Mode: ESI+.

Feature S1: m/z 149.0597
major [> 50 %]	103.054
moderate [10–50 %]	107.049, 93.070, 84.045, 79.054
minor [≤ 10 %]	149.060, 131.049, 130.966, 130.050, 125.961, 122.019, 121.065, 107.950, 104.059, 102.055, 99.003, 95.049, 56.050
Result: Likely formula C9H8O2 ([M+H]+, ion C9H9O2+). (p = 0.98). Retention 0.5 min.
Fragment ions: 79.054: C6H7+ (C3H2O2 lost) | 93.070: C7H9+ (C2O2 lost) | 103.054: C8H7+ (CH2O2 lost) | 107.049: C7H7O+ (C2H2O lost) | 121.065: C8H9O+ (CO lost) | 131.049: C9H7O+ (H2O lost) | 149.060: C9H9O2+ (precursor)

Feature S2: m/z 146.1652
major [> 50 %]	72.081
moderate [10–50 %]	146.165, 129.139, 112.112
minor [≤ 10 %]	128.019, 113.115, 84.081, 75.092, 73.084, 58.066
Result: [M+H]+ of spermidine (C7H19N3); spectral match. NCCCCNCCCN. Compound class: Organonitrogen compounds. Retention 0.2 min.
Fragment ions: 58.066: C3H8N+ (C4H12N2 lost) | 72.081: C4H10N+ (*CCCCN) | 75.092: C3H11N2+ (C4H9N lost) | 129.139: C7H17N2+ (NH3 lost) | 146.165: C7H20N3+ (precursor)

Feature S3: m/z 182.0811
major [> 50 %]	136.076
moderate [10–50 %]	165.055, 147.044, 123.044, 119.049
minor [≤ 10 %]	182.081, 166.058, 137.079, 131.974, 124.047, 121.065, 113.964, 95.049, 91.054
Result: [M+H]+, C9H11NO3, NC(Cc1ccc(O)cc1)C(=O)O, Tyrosine [level 2]. Class: Organic acids and derivatives / Carboxylic acids and derivatives. Retention 0.4 min.
Fragment ions: 91.054: C7H7+ (C2H5NO3 lost) | 95.049: C6H7O+ (C3H5NO2 lost) | 119.049: C8H7O+ (CH5NO2 lost) | 121.065: C8H9O+ (CH3NO2 lost) | 123.044: C7H7O2+ (C2H5NO lost) | 136.076: C8H10NO+ (CH2O2 lost) | 147.044: C9H7O2+ (H2O + NH3 lost) | 165.055: C9H9O3+ (NH3 lost) | 182.081: C9H12NO3+ (precursor)

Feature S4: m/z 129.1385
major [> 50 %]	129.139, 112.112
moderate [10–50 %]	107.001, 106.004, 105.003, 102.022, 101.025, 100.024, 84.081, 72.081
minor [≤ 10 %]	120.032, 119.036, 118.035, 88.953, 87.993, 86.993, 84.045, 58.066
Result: Ion formula C7H17N2+; adduct and structure open. May be an in-source fragment. (p = 1.00). Retention 0.2 min.
Fragment ions: 58.066: C3H8N+ (C4H9N lost) | 72.081: C4H10N+ (C3H7N lost) | 84.081: C5H10N+ (C2H7N lost) | 112.112: C7H14N+ (NH3 lost) | 129.139: C7H17N2+ (precursor)

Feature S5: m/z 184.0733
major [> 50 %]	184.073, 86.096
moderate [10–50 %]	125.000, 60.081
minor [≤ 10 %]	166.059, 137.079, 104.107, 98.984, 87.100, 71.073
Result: Phosphocholine, C5H15NO4P, [M]+, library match (level 2). SMILES P(=O)(O)(O)OCC[N+](C)(C)C Regioisomers cannot be ruled out by MS2. Retention 0.3 min.
Fragment ions: 60.081: C3H10N+ protonated trimethylamine | 86.096: C5H12N+ (H3PO4 lost) | 98.984: H4O4P+ (C5H11N lost) | 104.107: C5H14NO+ choline | 125.000: C2H6O4P+ (C3H9N lost) | 184.073: C5H15NO4P+ (precursor)

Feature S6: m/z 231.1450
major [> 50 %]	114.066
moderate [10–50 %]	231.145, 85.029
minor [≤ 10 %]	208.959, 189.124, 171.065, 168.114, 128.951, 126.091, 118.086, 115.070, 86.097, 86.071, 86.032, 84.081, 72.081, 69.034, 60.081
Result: Likely formula C9H18N4O3 ([M+H]+, ion C9H19N4O3+). (p = 0.99). Retention 0.5 min.
Possible structures for C9H18N4O3 [M+H]+ (probability): CC(C)C(NC(=O)CN(C)C(=N)N)C(=O)O: 0.23 | CC(NC(=N)N)C(=O)NC(C(=O)O)C(C)C (in silico): 0.08 | something else: 0.69
Fragment ions: 84.081: C5H10N+ (C4H9N3O3 lost) | 85.029: C4H5O2+ (C5H14N4O lost) | 114.066: C4H8N3O+ (C5H11NO2 lost) | 118.086: C5H12NO2+ (C4H7N3O lost) | 126.091: C7H12NO+ (C2H7N3O2 lost) | 189.124: C8H17N2O3+ (CH2N2 lost) | 231.145: C9H19N4O3+ (precursor)

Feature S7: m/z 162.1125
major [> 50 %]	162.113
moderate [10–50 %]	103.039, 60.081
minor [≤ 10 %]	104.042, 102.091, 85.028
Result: Ion formula C7H16NO3+; adduct and structure open. (p = 1.00). Retention 0.2 min.
Fragment ions: 60.081: C3H10N+ (C4H6O3 lost) | 85.028: C4H5O2+ (C3H11NO lost) | 102.091: C5H12NO+ (C2H4O2 lost) | 103.039: C4H7O3+ (C3H9N lost) | 162.113: C7H16NO3+ (precursor)

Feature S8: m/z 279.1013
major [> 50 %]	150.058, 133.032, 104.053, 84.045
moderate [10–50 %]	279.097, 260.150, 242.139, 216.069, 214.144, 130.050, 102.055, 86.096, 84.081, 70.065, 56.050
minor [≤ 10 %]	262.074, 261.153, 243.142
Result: Level 3: C10H18N2O5S | [M+H]+ | gamma-Glutamylmethionine or isomer | CSCCC(N=C(O)CCC(N)C(=O)O)C(=O)O. Retention 0.5 min.
Fragment ions: 56.050: C3H6N+ | 84.045: C4H6NO+ (C6H13NO4S lost) | 102.055: C4H8NO2+ (C6H11NO3S lost) | 104.053: C4H10NS+ (C6H9NO5 lost) | 130.050: C5H8NO3+ (C5H11NO2S lost) | 133.032: C5H9O2S+ (C5H10N2O3 lost) | 150.058: C5H12NO2S+ (C5H7NO3 lost) | 216.069: C9H14NO3S+ (CH5NO2 lost) | 262.074: C10H16NO5S+ (NH3 lost)

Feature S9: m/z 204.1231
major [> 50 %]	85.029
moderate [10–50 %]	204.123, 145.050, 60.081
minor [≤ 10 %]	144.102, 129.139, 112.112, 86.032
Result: Ion formula C9H18NO4+; adduct and structure open. (p = 1.00). Retention 0.3 min.
Fragment ions: 60.081: C3H10N+ (C6H8O4 lost) | 85.029: C4H5O2+ (C5H13NO2 lost) | 145.050: C6H9O4+ (C3H9N lost) | 204.123: C9H18NO4+ (precursor)

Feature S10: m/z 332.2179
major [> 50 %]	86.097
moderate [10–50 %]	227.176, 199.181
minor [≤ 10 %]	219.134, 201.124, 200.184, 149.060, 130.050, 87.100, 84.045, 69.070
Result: Likely formula C15H29N3O5 ([M+H]+, ion C15H30N3O5+). Class: Polypeptides. (p = 1.00). Retention 0.7 min.
Fragment ions: 86.097: C5H12N+ | 199.181: C11H23N2O+ (C4H7NO4 lost) | 227.176: C12H23N2O2+ (C3H7NO3 lost)

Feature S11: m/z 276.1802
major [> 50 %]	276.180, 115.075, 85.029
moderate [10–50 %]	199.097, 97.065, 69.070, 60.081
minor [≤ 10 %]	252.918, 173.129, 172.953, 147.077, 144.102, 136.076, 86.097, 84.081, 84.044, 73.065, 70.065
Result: Level 3: CAR 6:0;O | C13H25NO5 | [M+H]+. Retention 0.5 min.
Fragment ions: 60.081: C3H10N+ | 69.070: C5H9+ | 70.065: C4H8N+ | 84.081: C5H10N+ (C8H16O5 lost) | 85.029: C4H5O2+ (C9H21NO3 lost) | 86.097: C5H12N+ (C8H14O5 lost) | 97.065: C6H9O+ (C7H17NO4 lost) | 115.075: C6H11O2+ (C7H15NO3 lost) | 136.076: C8H10NO+ (C5H16O4 lost) | 199.097: C10H15O4+ (C3H11NO lost) | 276.180: C13H26NO5+ (precursor)

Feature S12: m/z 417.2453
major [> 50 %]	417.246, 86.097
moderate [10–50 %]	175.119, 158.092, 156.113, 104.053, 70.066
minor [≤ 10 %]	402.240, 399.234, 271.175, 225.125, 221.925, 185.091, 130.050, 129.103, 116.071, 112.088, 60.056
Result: Likely formula C17H32N6O6 ([M+H]+, ion C17H33N6O6+). Class: Polypeptides. (p = 0.97). Retention 0.6 min.
Fragment ions: 70.066: C4H8N+ | 86.097: C5H12N+ | 116.071: C5H10NO2+ | 130.050: C5H8NO3+ | 156.113: C7H14N3O+ | 158.092: C6H12N3O2+ | 175.119: C6H15N4O2+ | 399.234: C17H31N6O5+ (H2O lost) | 417.246: C17H33N6O6+ (precursor)

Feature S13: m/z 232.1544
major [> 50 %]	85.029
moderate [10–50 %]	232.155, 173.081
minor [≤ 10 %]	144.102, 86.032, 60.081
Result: CAR 4:0, C11H21NO4, [M+H]+; acylcarnitine by its class-specific fragments. Branching and the place of the chain on the backbone are not determined. Retention 0.6 min.
Fragment ions: 60.081: C3H10N+ (C8H12O4 lost) | 85.029: C4H5O2+ (C7H17NO2 lost) | 173.081: C8H13O4+ (C3H9N lost) | 232.155: C11H22NO4+ (precursor)

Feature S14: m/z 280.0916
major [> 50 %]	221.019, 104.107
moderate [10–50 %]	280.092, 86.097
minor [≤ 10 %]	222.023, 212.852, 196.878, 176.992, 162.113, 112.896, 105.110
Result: [M+Na]+ of C8H20NO6P: Glycero-3-phosphocholine, C[N+](C)(C)CCOP(=O)([O-])OCC(O)CO. (p = 0.98). Retention 0.3 min.
Possible structures for C8H20NO6P [M+Na]+ (probability): Glycero-3-phosphocholine, C[N+](C)(C)CCOP(=O)([O-])OCC(O)CO: 0.98 | something else: 0.02
Fragment ions: 86.097: C5H12N+ (C3H8NaO6P lost) | 104.107: C5H14NO+ choline | 162.113: C7H16NO3+ (CH4NaO3P lost) | 221.019: C5H11NaO6P+ (*CCOP(=O)([O-])OCC(O)CO) | 280.092: C8H20NNaO6P+ (precursor)

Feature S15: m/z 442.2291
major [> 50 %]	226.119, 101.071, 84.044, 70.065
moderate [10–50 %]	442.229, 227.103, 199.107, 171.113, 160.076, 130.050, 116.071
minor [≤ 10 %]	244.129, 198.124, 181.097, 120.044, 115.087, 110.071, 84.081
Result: Likely formula C19H31N5O7 ([M+H]+, ion C19H32N5O7+). Class: Polypeptides. (p = 0.97). Retention 0.5 min.
Possible structures for C19H31N5O7 [M+H]+ (probability): CC(O)C(N)C(=O)N1CCCC1C(=O)NC(CCC(N)=O)C(=O)N1CCCC1C(=O)O (in silico): 0.20 | something else: 0.80
Fragment ions: 70.065: C4H8N+ | 84.044: C4H6NO+ | 84.081: C5H10N+ | 101.071: C4H9N2O+ | 110.071: C5H8N3+ | 115.087: C5H11N2O+ | 116.071: C5H10NO2+ | 120.044: C7H6NO+ | 130.050: C5H8NO3+ | 160.076: C10H10NO+ | 171.113: C8H15N2O2+ | 181.097: C9H13N2O2+ | 199.107: C9H15N2O3+ | 226.119: C10H16N3O3+ | 227.103: C10H15N2O4+ | 244.129: C10H18N3O4+ (C9H14N2O3 lost) | 442.229: C19H32N5O7+ (precursor)

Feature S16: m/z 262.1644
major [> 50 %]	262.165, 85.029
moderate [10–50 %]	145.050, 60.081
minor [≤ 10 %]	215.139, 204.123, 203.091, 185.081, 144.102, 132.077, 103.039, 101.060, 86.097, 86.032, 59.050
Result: acylcarnitine; CAR 5:0;O; C12H23NO5; [M+H]+. The places of the oxygens and of any double bond are not determined. Retention 0.4 min.
Fragment ions: 60.081: C3H10N+ | 85.029: C4H5O2+ (C8H19NO3 lost) | 144.102: C7H14NO2+ (C5H10O3 lost) | 145.050: C6H9O4+ (C6H15NO lost) | 262.165: C12H24NO5+ (precursor)

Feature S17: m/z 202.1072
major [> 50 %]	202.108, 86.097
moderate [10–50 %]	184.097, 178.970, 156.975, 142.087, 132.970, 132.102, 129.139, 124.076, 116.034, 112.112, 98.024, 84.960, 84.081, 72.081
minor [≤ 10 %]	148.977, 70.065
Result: Ion formula C9H16NO4+; adduct and structure open. (p = 1.00). Retention 0.6 min.
Fragment ions: 70.065: C4H8N+ (C5H8O4 lost) | 72.081: C4H10N+ (C5H6O4 lost) | 84.081: C5H10N+ (C4H6O4 lost) | 86.097: C5H12N+ (C4H4O4 lost) | 98.024: C4H4NO2+ (C5H12O2 lost) | 112.112: C7H14N+ (C2H2O4 lost) | 116.034: C4H6NO3+ (C5H10O lost) | 124.076: C7H10NO+ (C2H6O3 lost) | 132.102: C6H14NO2+ (C3H2O2 lost) | 142.087: C7H12NO2+ (C2H4O2 lost) | 184.097: C9H14NO3+ (H2O lost) | 202.108: C9H16NO4+ (precursor)

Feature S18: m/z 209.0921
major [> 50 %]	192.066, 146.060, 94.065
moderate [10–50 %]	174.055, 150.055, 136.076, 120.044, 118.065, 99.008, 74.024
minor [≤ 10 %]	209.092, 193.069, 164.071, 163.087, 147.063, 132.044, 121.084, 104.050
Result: C10H12N2O3, seen as [M+H]+. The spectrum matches Kynurenine, Nc1ccccc1C(=O)CC(N)C(=O)O (MSI level 2). Retention 0.5 min.
Fragment ions: 74.024: C2H4NO2+ (C8H9NO lost) | 94.065: C6H8N+ (*c1ccccc1N) | 99.008: C4H3O3+ (C6H10N2 lost) | 104.050: C7H6N+ (C3H7NO3 lost) | 118.065: C8H8N+ (C2H5NO3 lost) | 120.044: C7H6NO+ (*C(=O)c1ccccc1N) | 132.044: C8H6NO+ (C2H7NO2 lost) | 136.076: C8H10NO+ (*CC(=O)c1ccccc1N) | 146.060: C9H8NO+ (CH5NO2 lost) | 150.055: C8H8NO2+ (C2H5NO lost) | 163.087: C9H11N2O+ (CH2O2 lost) | 164.071: C9H10NO2+ (CH3NO lost) | 174.055: C10H8NO2+ (H2O + NH3 lost) | 192.066: C10H10NO3+ (NH3 lost) | 209.092: C10H13N2O3+ (precursor)

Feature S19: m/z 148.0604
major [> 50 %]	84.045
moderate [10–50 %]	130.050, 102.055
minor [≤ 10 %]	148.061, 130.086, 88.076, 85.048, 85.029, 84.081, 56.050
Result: Level 2: glutamic acid | C5H9NO4 | [M+H]+ | C(CC(N)C(=O)O)C(=O)O. Retention 0.4 min.
Fragment ions: 56.050: C3H6N+ (C2H4O4 lost) | 84.045: C4H6NO+ (CH2O2 + H2O lost) | 85.029: C4H5O2+ (CH5NO2 lost) | 102.055: C4H8NO2+ (CH2O2 lost) | 130.050: C5H8NO3+ (H2O lost) | 148.061: C5H10NO4+ (precursor)

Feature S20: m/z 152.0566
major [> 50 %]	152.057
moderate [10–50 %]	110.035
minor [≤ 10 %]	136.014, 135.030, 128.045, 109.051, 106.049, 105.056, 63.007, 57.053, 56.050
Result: Ion formula C5H6N5O+; adduct and structure open. Class: Imidazopyrimidines. (p = 1.00). Retention 0.4 min.
Fragment ions: 56.050: C3H6N+ (C2N4O lost) | 109.051: C4H5N4+ (HNCO lost) | 110.035: C4H4N3O+ (CH2N2 lost) | 135.030: C5H3N4O+ (NH3 lost) | 152.057: C5H6N5O+ (precursor)

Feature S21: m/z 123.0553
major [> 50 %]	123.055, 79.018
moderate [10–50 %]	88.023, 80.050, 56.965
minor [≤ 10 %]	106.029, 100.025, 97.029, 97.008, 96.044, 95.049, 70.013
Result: Likely formula C6H6N2O ([M+H]+, ion C6H7N2O+). Class: Pyridines and derivatives. (p = 0.97). Retention 0.7 min.
Possible structures for C6H6N2O [M+H]+ (probability): Nicotinamide, NC(=O)c1cccnc1: 0.42 | something else: 0.58
Fragment ions: 79.018: C5H3O+ (CH4N2 lost) | 80.050: C5H6N+ (HNCO lost) | 96.044: C5H6NO+ (HCN lost) | 123.055: C6H7N2O+ (precursor)

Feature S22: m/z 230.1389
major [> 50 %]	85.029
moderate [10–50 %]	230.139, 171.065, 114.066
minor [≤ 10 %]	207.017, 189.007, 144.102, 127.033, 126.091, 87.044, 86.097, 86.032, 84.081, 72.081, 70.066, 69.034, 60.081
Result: Level 3: CAR 4:1 | C11H19NO4 | [M+H]+. Double-bond position and branching are not determined. Retention 0.5 min.
Fragment ions: 60.081: C3H10N+ (C8H10O4 lost) | 69.034: C4H5O+ (C7H15NO3 lost) | 85.029: C4H5O2+ (C7H15NO2 lost) | 171.065: C8H11O4+ (C3H9N lost) | 230.139: C11H20NO4+ (precursor)

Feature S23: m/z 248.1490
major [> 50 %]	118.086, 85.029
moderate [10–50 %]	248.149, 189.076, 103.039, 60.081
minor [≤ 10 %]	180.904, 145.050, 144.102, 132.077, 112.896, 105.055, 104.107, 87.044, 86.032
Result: [M+H]+ of CAR 4:0;O, C11H21NO5 (rule-based lipid annotation). Only the carbons, unsaturation and extra oxygens of the chain are known. Retention 0.3 min.
Fragment ions: 60.081: C3H10N+ (C8H12O5 lost) | 85.029: C4H5O2+ (C7H17NO3 lost) | 87.044: C4H7O2+ (C7H15NO3 lost) | 103.039: C4H7O3+ (C7H15NO2 lost) | 104.107: C5H14NO+ (C6H8O4 lost) | 118.086: C5H12NO2+ (C6H10O3 lost) | 189.076: C8H13O5+ (C3H9N lost) | 248.149: C11H22NO5+ (precursor)

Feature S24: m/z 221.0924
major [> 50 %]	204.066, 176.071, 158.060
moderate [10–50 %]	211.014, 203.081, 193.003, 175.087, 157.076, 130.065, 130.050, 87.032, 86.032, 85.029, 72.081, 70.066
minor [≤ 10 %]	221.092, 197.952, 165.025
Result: Ion formula C11H13N2O3+; adduct and structure open. (p = 1.00). Retention 0.4 min.
Fragment ions: 70.066: C4H8N+ (C7H5NO3 lost) | 85.029: C4H5O2+ (C7H8N2O lost) | 130.050: C5H8NO3+ (C6H5N lost) | 130.065: C9H8N+ (C2H5NO3 lost) | 157.076: C10H9N2+ (CH2O2 + H2O lost) | 158.060: C10H8NO+ (CH5NO2 lost) | 175.087: C10H11N2O+ (CH2O2 lost) | 176.071: C10H10NO2+ (CH3NO lost) | 203.081: C11H11N2O2+ (H2O lost) | 204.066: C11H10NO3+ (NH3 lost) | 221.092: C11H13N2O3+ (precursor)

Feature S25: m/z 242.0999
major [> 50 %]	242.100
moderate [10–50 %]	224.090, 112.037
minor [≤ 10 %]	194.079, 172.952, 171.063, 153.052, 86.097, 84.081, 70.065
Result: [M+Na]+, C9H17NO5, CC(C)(CO)C(O)C(=O)NCCC(=O)O, pantothenic acid [level 2]. Retention 0.5 min.
Fragment ions: 112.037: C3H7NNaO2+ (C6H10O3 lost) | 153.052: C6H10NaO3+ (C3H7NO2 lost) | 171.063: C6H12NaO4+ (C3H5NO lost) | 194.079: C8H13NNaO3+ (CH4O2 lost) | 224.090: C9H15NNaO4+ (H2O lost) | 242.100: C9H17NNaO5+ (precursor)

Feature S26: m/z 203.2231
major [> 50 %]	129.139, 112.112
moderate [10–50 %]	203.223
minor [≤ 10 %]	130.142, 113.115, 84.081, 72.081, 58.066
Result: Putatively Spermine (C10H26N4, [M+H]+): C(CCCNCCCN)NCCCN A positional isomer or stereoisomer could give the same spectrum. Retention 0.2 min.
Fragment ions: 58.066: C3H8N+ (C7H19N3 lost) | 72.081: C4H10N+ (C6H17N3 lost) | 84.081: C5H10N+ (C5H17N3 lost) | 129.139: C7H17N2+ (*CCCCNCCCN) | 203.223: C10H27N4+ (precursor)

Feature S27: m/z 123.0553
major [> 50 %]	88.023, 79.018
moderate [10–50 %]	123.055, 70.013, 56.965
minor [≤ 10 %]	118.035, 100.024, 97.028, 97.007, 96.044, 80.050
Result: Likely formula C6H6N2O ([M+H]+, ion C6H7N2O+). Class: Pyridines and derivatives. (p = 0.97). Retention 0.1 min.
Possible structures for C6H6N2O [M+H]+ (probability): Nicotinamide, NC(=O)c1cccnc1: 0.42 | something else: 0.58
Fragment ions: 79.018: C5H3O+ (CH4N2 lost) | 123.055: C6H7N2O+ (precursor)

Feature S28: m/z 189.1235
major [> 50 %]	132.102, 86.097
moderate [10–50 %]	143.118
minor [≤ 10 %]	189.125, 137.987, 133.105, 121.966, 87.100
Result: Likely formula C8H16N2O3 ([M+H]+, ion C8H17N2O3+). (p = 0.97). Retention 0.6 min.
Possible structures for C8H16N2O3 [M+H]+ (probability): Gly-Ile, CCC(C)C(NC(=O)CN)C(=O)O: 0.16 | Gly-Leu, CC(C)CC(NC(=O)CN)C(=O)O: 0.12 | something else: 0.72
Fragment ions: 86.097: C5H12N+ (C3H5NO3 lost) | 132.102: C6H14NO2+ (C2H3NO lost) | 143.118: C7H15N2O+ (CH2O2 lost) | 189.125: C8H17N2O3+ (precursor)

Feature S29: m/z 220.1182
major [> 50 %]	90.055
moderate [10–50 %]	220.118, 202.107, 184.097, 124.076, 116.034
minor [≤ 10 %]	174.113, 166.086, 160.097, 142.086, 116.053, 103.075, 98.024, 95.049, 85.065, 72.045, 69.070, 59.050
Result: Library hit: pantothenic acid; C9H17NO5; [M+H]+; CC(C)(CO)C(O)C(=O)NCCC(=O)O. Belongs to Organooxygen compounds. Retention 0.5 min.
Fragment ions: 59.050: C3H7O+ (C6H11NO4 lost) | 69.070: C5H9+ (C4H9NO5 lost) | 72.045: C3H6NO+ (C6H12O4 lost) | 85.065: C5H9O+ (C4H9NO4 lost) | 90.055: C3H8NO2+ (C6H10O3 lost) | 95.049: C6H7O+ (C3H11NO4 lost) | 98.024: C4H4NO2+ (C5H14O3 lost) | 103.075: C5H11O2+ (*C(O)C(C)(C)CO) | 116.034: C4H6NO3+ (*C(=O)NCCC(=O)O) | 124.076: C7H10NO+ (C2H8O4 lost) | 142.086: C7H12NO2+ (C2H6O3 lost) | 160.097: C7H14NO3+ (*CNC(=O)C(O)C(C)(C)CO) | 166.086: C9H12NO2+ (3 H2O lost) | 174.113: C8H16NO3+ (CH2O2 lost) | 184.097: C9H14NO3+ (2 H2O lost) | 202.107: C9H16NO4+ (H2O lost) | 220.118: C9H18NO5+ (precursor)
